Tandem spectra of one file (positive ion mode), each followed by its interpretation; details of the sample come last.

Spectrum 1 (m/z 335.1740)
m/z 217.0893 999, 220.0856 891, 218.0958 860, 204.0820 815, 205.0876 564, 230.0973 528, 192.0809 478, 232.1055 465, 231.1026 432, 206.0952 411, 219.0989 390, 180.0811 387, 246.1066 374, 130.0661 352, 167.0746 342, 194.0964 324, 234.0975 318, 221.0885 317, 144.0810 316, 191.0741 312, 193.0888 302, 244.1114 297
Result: Neutral formula C21H22N2O2 ([M+H]+); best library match isostrychnine, SMILES C(CO)=C1CN2CCC34c5ccccc5N5C(=O)CC=C(C1CC23)C54.
Peak formulas, by exact mass: 244.1114 = C18H14N+ loss of C3H9NO2; 230.0973 = C17H12N+ loss of C4H11NO2; 218.0958 = C16H12N+ loss of C5H11NO2; 206.0952 = C15H12N+ loss of C6H11NO2; 204.0820 = C15H10N+ loss of C6H13NO2; 194.0964 = C14H12N+ loss of C7H11NO2; 192.0809 = C14H10N+ loss of C7H13NO2; 180.0811 = C13H10N+ loss of C8H13NO2; 144.0810 = C10H10N+ loss of C11H13NO2; 130.0661 = C9H8N+

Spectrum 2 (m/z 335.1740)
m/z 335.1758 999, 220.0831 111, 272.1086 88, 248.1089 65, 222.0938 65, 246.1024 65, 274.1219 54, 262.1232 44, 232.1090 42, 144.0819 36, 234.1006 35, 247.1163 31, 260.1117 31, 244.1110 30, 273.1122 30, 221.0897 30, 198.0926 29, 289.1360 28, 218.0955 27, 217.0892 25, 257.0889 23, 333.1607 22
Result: C21H22N2O2, seen as [M+H]+. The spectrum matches isostrychnine, C1C=C2C3CC4N(CCC45c4ccccc4N(C1=O)C25)CC3=CCO (MSI level 2). (Strychnos alkaloids).
Peak formulas, by exact mass: 335.1758 = C21H23N2O2+ (precursor); 289.1360 = C19H17N2O+ loss of C2H6O; 274.1219 = C19H16NO+ loss of C2H7NO; 272.1086 = C19H14NO+ loss of C2H9NO; 262.1232 = C18H16NO+ loss of C3H7NO; 248.1089 = C17H14NO+ loss of C4H9NO; 244.1110 = C18H14N+ loss of C3H9NO2; 218.0955 = C16H12N+ loss of C5H11NO2; 198.0926 = C13H12NO+ loss of C8H11NO; 144.0819 = C10H10N+ loss of C11H13NO2

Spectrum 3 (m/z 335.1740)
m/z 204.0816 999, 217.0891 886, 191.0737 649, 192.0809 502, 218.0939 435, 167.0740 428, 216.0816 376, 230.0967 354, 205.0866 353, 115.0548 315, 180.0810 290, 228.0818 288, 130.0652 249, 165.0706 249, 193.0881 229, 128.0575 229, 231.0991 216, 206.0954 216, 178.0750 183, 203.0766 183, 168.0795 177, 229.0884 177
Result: isostrychnine, C21H22N2O2, [M+H]+, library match (level 2). SMILES O=C1CC=C2C3CC4N(CCC45c4ccccc4N1C25)CC3=CCO. (Alkaloids and derivatives > Strychnos alkaloids).
Peak formulas, by exact mass: 230.0967 = C17H12N+ loss of C4H11NO2; 216.0816 = C16H10N+ loss of C5H13NO2; 206.0954 = C15H12N+ loss of C6H11NO2; 204.0816 = C15H10N+ loss of C6H13NO2; 192.0809 = C14H10N+ loss of C7H13NO2; 180.0810 = C13H10N+ loss of C8H13NO2; 165.0706 = C13H9+ loss of C8H14N2O2; 130.0652 = C9H8N+; 115.0548 = C9H7+

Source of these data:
Run type: standard
Material: pure compound standard: Isostrychnine
Method: LC-ESI-QTOF positive mode, C18, MS/MS 30/50/70 eV
Extract: methanol
Project: MetaboLights MTBLS142 - GNPS Collected tandem mass spectrometry data on monoterpene indole alkaloids from natural product chemistry research
Repository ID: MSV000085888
